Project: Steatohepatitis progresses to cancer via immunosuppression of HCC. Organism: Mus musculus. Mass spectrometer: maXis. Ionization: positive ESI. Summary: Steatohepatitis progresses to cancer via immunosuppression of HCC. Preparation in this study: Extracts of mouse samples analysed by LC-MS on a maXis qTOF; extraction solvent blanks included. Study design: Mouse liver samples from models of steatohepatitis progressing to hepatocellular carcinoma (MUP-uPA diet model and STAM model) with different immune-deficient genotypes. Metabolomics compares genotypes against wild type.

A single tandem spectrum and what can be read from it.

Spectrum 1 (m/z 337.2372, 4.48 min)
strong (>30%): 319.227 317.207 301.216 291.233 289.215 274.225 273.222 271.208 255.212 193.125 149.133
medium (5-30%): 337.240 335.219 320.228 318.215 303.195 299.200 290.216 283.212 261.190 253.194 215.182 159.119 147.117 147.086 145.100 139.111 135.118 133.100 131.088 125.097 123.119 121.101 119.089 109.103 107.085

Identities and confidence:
1 (337.2372): Ion formula C20H33O4+; adduct and structure open.
Annotated peaks: 107.085 = C8H11+; 121.101 = C9H13+; 125.097 = C8H13O+; 133.100 = C10H13+; 135.118 = C10H15+; 139.111 = C9H15O+; 147.117 = C11H15+; 149.133 = C11H17+; 253.194 = C19H25+ (loss of CH8O4); 255.212 = C19H27+ (loss of CH6O4); 273.222 = C19H29O+ (loss of CH2O2 + H2O); 289.215 = C19H29O2+ (loss of CH4O2); 291.233 = C19H31O2+ (loss of CH2O2); 301.216 = C20H29O2+ (loss of 2 H2O); 303.195 = C19H27O3+ (loss of CH6O); 319.227 = C20H31O3+ (loss of H2O); 337.240 = precursor
